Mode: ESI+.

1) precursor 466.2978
intense (>30%):
466.2984 [C26H44NO4S+ precursor]
moderate (10-30%):
420.2934 [C25H42NO2S+ loss of CH2O2] / 129.0542 [C6H9O3+] / 69.0337 [C4H5O+]
faint (<10%):
296.1289 / 149.1323 [C11H17+] / 121.1011 [C9H13+] / 109.1012 [C8H13+] / 97.1012 [C7H13+] / 95.0854 [C7H11+] / 85.0286 [C4H5O2+] / 83.0493 [C5H7O+] / 81.0698 [C6H9+] / 81.0337 [C5H5O+] / 80.9480 / 67.0546 [C5H7+] / 63.0031 / 59.0496 [C3H7O+] / 57.0703 [C4H9+] / 55.0548 [C4H7+]
Annotation: Level 4: C26H44NO4S+. Elutes at 458 s.

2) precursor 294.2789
intense (>30%):
294.2780 [C19H36NO+ precursor] / 277.2519 [C19H33O+ loss of NH3] / 259.2421 [C19H31+ loss of H2O + NH3] / 109.1012 [C8H13+] / 97.1012 [C7H13+] / 95.0855 [C7H11+] / 83.0855 [C6H11+] / 81.0700 [C6H9+] / 69.0702 [C5H9+] / 67.0546 [C5H7+]
moderate (10-30%):
163.1479 [C12H19+] / 137.1324 [C10H17+] / 135.1168 [C10H15+] / 133.1012 [C10H13+] / 123.1167 [C9H15+] / 121.1010 [C9H13+] / 111.1167 [C8H15+] / 107.0854 [C8H11+] / 93.0699 [C7H9+] / 71.0858 [C5H11+] / 57.0703 [C4H9+] / 55.0546 [C4H7+]
Annotation: Best ion formula, uncertain: C19H36NO+. Another ion of the same compound would help confirm this. Confidence 0.79. Elutes at 459 s.

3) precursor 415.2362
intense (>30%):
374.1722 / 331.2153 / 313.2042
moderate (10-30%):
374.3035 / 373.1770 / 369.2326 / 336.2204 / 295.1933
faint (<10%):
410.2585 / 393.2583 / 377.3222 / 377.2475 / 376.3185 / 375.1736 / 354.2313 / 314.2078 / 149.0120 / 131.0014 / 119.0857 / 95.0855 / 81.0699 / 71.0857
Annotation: Unassigned. Elutes at 465 s.

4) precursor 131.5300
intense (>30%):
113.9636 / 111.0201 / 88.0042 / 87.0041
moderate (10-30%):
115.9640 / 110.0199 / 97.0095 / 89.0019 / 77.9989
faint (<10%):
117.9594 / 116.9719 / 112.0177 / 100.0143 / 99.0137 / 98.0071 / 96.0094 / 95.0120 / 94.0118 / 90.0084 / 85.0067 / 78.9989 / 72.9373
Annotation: Unknown. Elutes at 471 s.

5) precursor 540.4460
intense (>30%):
133.0859 / 89.0597
moderate (10-30%):
327.2000 [C14H31O8+] / 177.1120 / 73.0649 [C4H9O+] / 71.0858 [C5H11+] / 57.0703 [C4H9+]
faint (<10%):
518.3524 / 409.0783 / 372.0980 / 329.3043 / 273.2317 / 136.9701 / 117.0911 / 111.0440 [C6H7O2+] / 97.1010 / 87.0436 / 85.9496 / 85.1013 [C6H13+] / 83.0856 [C6H11+] / 69.0701 / 59.0496
Annotation: Likely formula C28H58O8 ([M+NH4]+, ion C28H62NO8+). Confidence 0.97. Elutes at 474 s.
Possible structures for C28H58O8 [M+NH4]+ (probability): CCCCCCCCCCCCCCOCCOCCOCCOCCOCCOCCOCCO (0.48); something else (0.52)

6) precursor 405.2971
intense (>30%):
405.2962 [C23H42NaO4+ precursor] / 89.0597
moderate (10-30%):
133.0859 / 125.0594 [C7H9O2+] / 109.1010 [C8H13+] / 95.0854 [C7H11+] / 81.0699 [C6H9+] / 71.0857 [C5H11+] / 57.0704 [C4H9+]
faint (<10%):
195.1227 / 135.1166 [C10H15+] / 121.1014 [C9H13+] / 113.0594 [C6H9O2+] / 107.0853 [C8H11+] / 97.1012 [C7H13+] / 97.0646 [C6H9O+] / 93.0696 [C7H9+] / 85.1011 [C6H13+] / 83.0859 [C6H11+] / 69.0701 [C5H9+] / 67.0545 [C5H7+] / 55.0547 [C4H7+]
Annotation: Ion formula C23H42NaO4+; adduct and structure open. Another ion of the same compound would help confirm this. Confidence 0.96. Elutes at 478 s.

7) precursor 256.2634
intense (>30%):
256.2632 [C16H34NO+ precursor]
moderate (10-30%):
57.0703 [C4H9+]
faint (<10%):
176.9898 / 159.8973 / 140.0683 / 116.1071 [C6H14NO+] / 97.1012 [C7H13+] / 95.0854 [C7H11+] / 88.0758 [C4H10NO+] / 83.0856 [C6H11+] / 71.0857 [C5H11+] / 69.0703 [C5H9+] / 60.0447 [C2H6NO+] / 56.0583 / 55.0548 [C4H7+]
Annotation: Ion formula C16H34NO+; adduct and structure open. Confidence 1.00. Elutes at 482 s.

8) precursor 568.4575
intense (>30%):
568.4594 [C33H62NO6+ precursor] / 368.3518 [C23H46NO2+] / 311.2944 [C20H39O2+] / 123.1167 [C9H15+] / 102.0912 [C5H12NO+]
moderate (10-30%):
369.3549 / 81.0701 [C6H9+]
faint (<10%):
411.2858 / 266.7811 / 184.0731 / 152.1528 / 104.1071 [C5H14NO+] / 95.0855 / 84.0808 [C5H10N+] / 67.0546 / 62.0605 / 59.0495 [C3H7O+] / 57.0702
Annotation: Ion formula C33H62NO6+; adduct and structure open. Confidence 0.99. Elutes at 483 s.

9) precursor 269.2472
intense (>30%):
269.2468 [C17H33O2+ precursor] / 228.2320 / 101.0597 [C5H9O2+] / 95.0855 [C7H11+] / 83.0856 [C6H11+] / 83.0491 [C5H7O+] / 71.0858 [C5H11+] / 69.0703 [C5H9+] / 57.0704 [C4H9+] / 55.0547 [C4H7+]
moderate (10-30%):
109.1010 [C8H13+] / 97.1013 [C7H13+] / 85.1012 [C6H13+] / 81.0701 [C6H9+] / 67.0545 [C5H7+]
faint (<10%):
251.2370 [C17H31O+ loss of H2O] / 233.2252 / 229.2344 / 121.1012 [C9H13+] / 107.0853 [C8H11+] / 93.0698 [C7H9+] / 71.0494 [C4H7O+]
Annotation: Ion formula C17H33O2+; adduct and structure open. Confidence 1.00. Elutes at 487 s.

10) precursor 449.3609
intense (>30%):
449.3624 [C28H49O4+ precursor] / 413.3398 [C28H45O2+ loss of 2 H2O] / 95.0856 [C7H11+]
moderate (10-30%):
389.3423 [C26H45O2+ loss of C2H4O2] / 135.1165 [C10H15+] / 109.1012 [C8H13+] / 97.1013 [C7H13+] / 93.0698 [C7H9+] / 81.0700 [C6H9+] / 69.0703 [C5H9+]
faint (<10%):
431.3468 / 315.2702 / 250.1780 / 175.1110 [C12H15O+] / 133.1016 [C10H13+] / 121.1013 [C9H13+] / 107.0851 [C8H11+] / 83.0857 [C6H11+] / 81.0186 [CH5O4+] / 71.0859 [C5H11+] / 67.0545 [C5H7+] / 57.0703 [C4H9+]
Annotation: Ion formula C28H49O4+; adduct and structure open. Confidence 0.98. Elutes at 489 s.

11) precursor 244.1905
intense (>30%):
209.1535 [C13H21O2+ loss of H2O + NH3] / 181.1583 [C12H21O+ loss of CH5NO2] / 173.1321 [C13H17+ loss of H9NO3] / 163.1479 [C12H19+ loss of CH7NO3] / 133.1011 / 121.1011 [C9H13+] / 111.0802 [C7H11O+] / 107.0854 [C8H11+] / 97.1011 [C7H13+] / 97.0647 [C6H9O+] / 95.0855 [C7H11+] / 93.0697 [C7H9+] / 83.0855 [C6H11+] / 81.0700 [C6H9+] / 67.0545 [C5H7+]
moderate (10-30%):
226.1792 [C13H24NO2+ loss of H2O] / 191.1427 [C13H19O+ loss of 2 H2O + NH3] / 149.1322 [C11H17+ loss of C2H9NO3] / 131.0857 [C10H11+] / 91.0541 [C7H7+] / 69.0701 [C5H9+] / 55.0547 [C4H7+]
Annotation: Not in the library, but it fragments like Brassylic acid (O=C(O)CCCCCCCCCCCC(=O)O) offset by -0.9840 = +HN -O. Ion C13H26NO3+, neutral C13H25NO3. Most simply O replaced by NH (such as acid to amide), position undetermined. The scaffold is a hypothesis. Elutes at 491 s.

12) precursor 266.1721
intense (>30%):
266.1721 [C13H25NNaO3+ precursor]
moderate (10-30%):
250.1792 / 220.9059 / 135.1166 [C10H15+] / 109.1010 [C8H13+] / 97.1010 [C7H13+] / 95.0854 [C7H11+] / 83.0856 [C6H11+] / 81.0700 [C6H9+] / 69.0702 [C5H9+] / 67.0546 [C5H7+] / 57.0703 [C4H9+]
faint (<10%):
247.2407 / 202.8957 / 137.1321 [C10H17+] / 123.1168 [C9H15+] / 121.1012 [C9H13+] / 111.1164 [C8H15+] / 107.0854 [C8H11+] / 93.0698 [C7H9+] / 71.0859 [C5H11+] / 55.0547 [C4H7+]
Annotation: Ion formula C13H25NNaO3+; adduct and structure open. Another ion of the same compound would help confirm this. Confidence 0.98. Elutes at 491 s.

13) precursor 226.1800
intense (>30%):
226.1799 [C13H24NO2+ precursor] / 173.1324 [C13H17+ loss of 2 H2O + NH3] / 163.1480 [C12H19+ loss of CH5NO2] / 131.0854 [C10H11+ loss of C3H13NO2] / 107.0854 [C8H11+] / 95.0855 [C7H11+] / 93.0698 [C7H9+] / 81.0700 [C6H9+] / 67.0545
moderate (10-30%):
209.1539 [C13H21O2+ loss of NH3] / 191.1429 [C13H19O+ loss of H2O + NH3] / 180.1743 [C12H22N+ loss of CH2O2] / 161.9695 / 149.1325 [C11H17+ loss of C2H7NO2] / 147.1167 [C11H15+ loss of C2H9NO2] / 121.1011 [C9H13+] / 114.9562 / 97.0647 [C6H9O+] / 91.0541 [C7H7+] / 83.0855 [C6H11+] / 79.0543 [C6H7+] / 69.0701
Annotation: Level 3: related to the [M+H-H2O]+ ion of Brassylic acid, O=C(O)CCCCCCCCCCCC(=O)O, with +HN -O (-0.9840 Da). Ion formula C13H24NO2+. The formula is firmer than the structure. Co-elutes with scan 11, which gives this ion as a fragment: possibly formed in the source. Elutes at 492 s.

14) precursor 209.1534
intense (>30%):
209.1537 [C13H21O2+ precursor] / 191.1428 [C13H19O+ loss of H2O] / 173.1324 [C13H17+ loss of 2 H2O] / 131.0854 [C10H11+ loss of C3H10O2] / 117.9594 / 107.0854 [C8H11+] / 95.0855 [C7H11+] / 93.0698 [C7H9+] / 84.9597 / 81.0700 [C6H9+] / 67.0545 [C5H7+]
moderate (10-30%):
174.1358 / 163.1478 [C12H19+ loss of CH2O2] / 158.9859 / 149.1323 [C11H17+ loss of C2H4O2] / 147.1167 [C11H15+ loss of C2H6O2] / 135.9700 / 121.1012 [C9H13+ loss of C4H8O2] / 109.1010 [C8H13+] / 97.0648 [C6H9O+] / 83.0856 [C6H11+] / 79.0543 [C6H7+]
Annotation: Ion formula C13H21O2+; adduct and structure open. Confidence 1.00. Elutes at 497 s.

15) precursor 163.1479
intense (>30%):
163.1480 [C12H19+ precursor] / 121.1011 [C9H13+ loss of C3H6] / 107.0855 [C8H11+ loss of C4H8] / 95.0854 [C7H11+ loss of C5H8] / 81.0700 [C6H9+ loss of C6H10]
moderate (10-30%):
135.1167 [C10H15+ loss of C2H4] / 122.0711 / 121.9576 / 100.0242 / 93.0698 [C7H9+ loss of C5H10] / 79.0543 [C6H7+ loss of C6H12] / 67.0545 [C5H7+ loss of C7H12]
faint (<10%):
140.9725 / 136.0866 / 123.0912 / 123.0795 / 123.0401 / 118.0348 / 113.9637 / 105.0335 / 83.0854 [C6H11+ loss of C6H8] / 69.0700 [C5H9+ loss of C7H10]
Annotation: Ion formula C12H19+; adduct and structure open. Confidence 0.99. Elutes at 497 s.

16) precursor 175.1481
intense (>30%):
175.1479 [C13H19+ precursor] / 133.1011 [C10H13+ loss of C3H6] / 119.0854 [C9H11+ loss of C4H8]
moderate (10-30%):
151.9398 / 147.1167 [C11H15+ loss of C2H4] / 134.0710 / 133.9297 / 105.0698 [C8H9+ loss of C5H10] / 95.0855 [C7H11+ loss of C6H8] / 93.0698 [C7H9+ loss of C6H10] / 91.0542 [C7H7+ loss of C6H12] / 88.0216 / 81.0700 [C6H9+ loss of C7H10]
faint (<10%):
158.0712 / 148.0866 / 135.0435 / 132.0889 / 132.0804 / 130.0326 / 107.0853 [C8H11+ loss of C5H8] / 92.9039 / 79.0542 [C6H7+ loss of C7H12]
Annotation: Ion formula C13H19+; adduct and structure open. Confidence 1.00. Elutes at 497 s.

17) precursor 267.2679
intense (>30%):
109.1012 [C8H13+] / 95.0855 [C7H11+] / 85.1012 [C6H13+] / 83.0856 [C6H11+] / 81.0700 [C6H9+] / 71.0858 [C5H11+] / 67.0545 [C5H7+] / 57.0703 [C4H9+]
moderate (10-30%):
123.1168 [C9H15+] / 111.1167 [C8H15+] / 97.1011 [C7H13+] / 69.0702 [C5H9+] / 55.0547 [C4H7+]
faint (<10%):
248.2463 / 220.9051 / 137.1330 [C10H17+] / 121.1014 [C9H13+] / 110.1048 / 96.0891 / 93.0701 / 85.0654 [C5H9O+] / 82.0735
Annotation: Ion formula C18H35O+; adduct and structure open. Class: Fatty Acyls. Confidence 1.00. Elutes at 502 s.

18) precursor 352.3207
intense (>30%):
352.3207 [C22H42NO2+ precursor] / 310.3098 / 97.1011 [C7H13+] / 88.0757 [C4H10NO+] / 69.0702 [C5H9+]
moderate (10-30%):
311.3135 / 275.2728 / 135.1167 [C10H15+] / 121.1012 [C9H13+] / 111.1167 [C8H15+] / 109.1011 [C8H13+] / 95.0854 [C7H11+] / 83.0856 [C6H11+] / 81.0699 [C6H9+] / 71.0859 [C5H11+] / 57.0704 [C4H9+] / 55.0547 [C4H7+]
faint (<10%):
293.2829 / 149.1325 [C11H17+] / 114.0912 / 107.0854 [C8H11+] / 67.0546 [C5H7+]
Annotation: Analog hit: FA 18:1 amide of homoserine lactone | [M+H]+ | delta -13.9793 | +H2 -O. Ion C22H42NO2+, neutral C22H41NO2. The formula is firmer than the structure. Elutes at 507 s.

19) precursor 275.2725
intense (>30%):
275.2737 [C20H35+ precursor] / 135.1166 [C10H15+] / 121.1011 [C9H13+] / 81.0699 [C6H9+]
moderate (10-30%):
163.1482 [C12H19+] / 149.1323 [C11H17+] / 109.1012 [C8H13+] / 107.0854 [C8H11+] / 95.0855 [C7H11+] / 93.0702 [C7H9+] / 83.0857 [C6H11+] / 79.0545 [C6H7+] / 69.0702 [C5H9+] / 67.0546 [C5H7+]
faint (<10%):
191.1800 [C14H23+ loss of C6H12] / 177.1642 [C13H21+ loss of C7H14] / 137.1319 [C10H17+] / 123.1169 [C9H15+] / 97.1012 [C7H13+] / 88.0754 / 71.0859 [C5H11+] / 57.0703 [C4H9+]
Annotation: Ion formula C20H35+; adduct and structure open. Confidence 1.00. Elutes at 507 s.
Possible structures for C20H36O [M+H-H2O]+ (probability): icosa-9,11,14-trien-8-ol, CCCCCC=CCC=CC=CC(O)CCCCCCC (0.06); 6R,7S-Epoxy-3Z,9Z-eicosadiene, CCC=CCC1OC1CC=CCCCCCCCCCC (0.04); something else (0.90)

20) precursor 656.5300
intense (>30%):
133.0859 / 89.0597 / 59.0496 [C3H7O+]
moderate (10-30%):
177.1116 / 117.0909 [C6H13O2+] / 85.1012 [C6H13+] / 71.0859 [C5H11+] / 57.0704 [C4H9+]
faint (<10%):
585.5886 / 519.3092 / 455.2456 / 217.0477 / 87.0443 [C4H7O2+] / 73.0650 [C4H9O+] / 73.0288 [C3H5O2+]
Annotation: Likely formula C34H70O10 ([M+NH4]+, ion C34H74NO10+). Confidence 0.98. Elutes at 513 s.
Possible structures for C34H70O10 [M+NH4]+ (probability): CCCCCCCCCCCCCOCC(C)OCC(C)OCC(C)OCCOCCOCCOCCOCCOCCO (0.24); CCCCCCCCCCCCCCCCOCCOCCOCCOCCOCCOCCOCCOCCOCCO (0.06); CCCCCCCCCCCCCCOCC(C)OCC(C)OCCOCCOCCOCCOCCOCCOCCO (0.05); CCCCCCCCCCCOCC(C)OCC(C)OCC(C)OCC(C)OCC(C)OCCOCCOCCOCCO (in silico) (0.03); something else (0.62)

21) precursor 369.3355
intense (>30%):
123.1166 [C9H15+] / 109.1011 [C8H13+] / 97.1011 [C7H13+] / 95.0855 [C7H11+] / 83.0857 [C6H11+] / 81.0700 [C6H9+] / 69.0701 [C5H9+] / 67.0545 [C5H7+]
moderate (10-30%):
111.1168 [C8H15+] / 93.0699 [C7H9+] / 85.1011 [C6H13+] / 71.0859 [C5H11+] / 57.0703 [C4H9+] / 55.0547 [C4H7+]
faint (<10%):
151.1485 [C11H19+] / 147.1157 / 135.1175 [C10H15+] / 128.1418 / 119.8692 / 72.9990
Annotation: Ion formula C23H45O3+; adduct and structure open. Confidence 1.00. Elutes at 516 s.

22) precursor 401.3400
intense (>30%):
401.3414 [C27H45O2+ precursor] / 383.3311 [C27H43O+ loss of H2O] / 177.1276 [C12H17O+] / 97.0648 [C6H9O+] / 95.0855 [C7H11+]
moderate (10-30%):
365.3211 [C27H41+ loss of 2 H2O] / 149.0964 [C10H13O+] / 121.1009 / 121.0647 [C8H9O+] / 109.1009 [C8H13+] / 83.0855 [C6H11+] / 81.0700 [C6H9+]
faint (<10%):
207.2110 [C15H27+] / 163.1109 [C11H15O+] / 159.1170 / 133.1010 / 123.1163 [C9H15+] / 107.0854 [C8H11+] / 105.0698 [C8H9+] / 97.1010 / 69.0700 / 57.0704
Annotation: Formula C27H44O2, ion [M+H]+. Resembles 7-alpha-hydroxy-4-cholesten-3-one (CC(C)CCCC(C)C1CCC2C3C(O)CC4=CC(=O)CCC4(C)C3CCC12C) but not peak for peak; possibly an isomer. Could also be 7alpha-Hydroxy-4-cholesten-3-one (CC(C)CCCC(C)C1CCC2C3C(O)C=C4CC(=O)CCC4(C)C3CCC12C). Elutes at 520 s.

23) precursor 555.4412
intense (>30%):
555.4425 [C36H59O4+ precursor] / 173.1325 [C13H17+] / 159.1166 [C12H15+] / 145.1011 [C11H13+] / 133.1012 [C10H13+] / 131.0855 [C10H11+] / 109.1010 [C8H13+] / 95.0856 [C7H11+] / 93.0699 [C7H9+] / 81.0701 [C6H9+] / 69.0702 [C5H9+] / 67.0545 [C5H7+]
moderate (10-30%):
331.2630 [C22H35O2+] / 187.1475 [C14H19+] / 157.1009 [C12H13+] / 147.1169 [C11H15+] / 121.1010 [C9H13+] / 119.0855 [C9H11+] / 107.0855 [C8H11+] / 105.0698 [C8H9+] / 83.0855 [C6H11+] / 79.0542 [C6H7+]
Annotation: Ion formula C36H59O4+; adduct and structure open. Confidence 0.97. Elutes at 523 s.

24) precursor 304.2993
intense (>30%):
304.2995 [C21H38N+ precursor] / 91.0542 [C7H7+]
moderate (10-30%):
212.2365 [C14H30N+ loss of C7H8] / 58.0655 [C3H8N+]
faint (<10%):
261.7647 / 161.8933 / 109.1013 [C8H13+] / 97.0160 / 95.0855 [C7H11+] / 60.9023 / 60.0202
Annotation: Ion formula C21H38N+; adduct and structure open. Confidence 1.00. Elutes at 523 s.

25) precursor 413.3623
intense (>30%):
377.3415 / 149.1324 [C11H17+] / 135.1167 [C10H15+] / 123.1164 [C9H15+] / 121.1010 [C9H13+] / 109.1011 [C8H13+] / 97.1012 [C7H13+] / 95.0856 [C7H11+] / 85.1013 [C6H13+] / 83.0856 [C6H11+] / 81.0701 [C6H9+] / 71.0857 [C5H11+] / 69.0701 [C5H9+] / 67.0545 [C5H7+] / 57.0703 [C4H9+]
moderate (10-30%):
413.3625 [C25H49O4+ precursor] / 359.3308 / 163.1478 [C12H19+] / 125.0962 [C8H13O+] / 107.0856 [C8H11+] / 97.0647 [C6H9O+] / 93.0698 [C7H9+]
Annotation: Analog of MG 16:1; mass difference +84.0939, +C6H12. That gives C25H48O4 ([M+H]+). Probably C6H12 more (longer chain); the site is not known. The formula is firmer than the structure. Elutes at 525 s.

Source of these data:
Organism or sample type: Mus musculus
Instrument: Q Exactive
Preparation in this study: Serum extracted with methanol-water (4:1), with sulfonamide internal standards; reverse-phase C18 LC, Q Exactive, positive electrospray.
Treatment: control (no sleep deprivation)
Method: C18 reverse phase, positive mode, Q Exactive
Health: healthy
Strain: C57BL/6N
Extract: methanol-water (4:1)
Material: serum
Dataset: ONR Primary - plasma
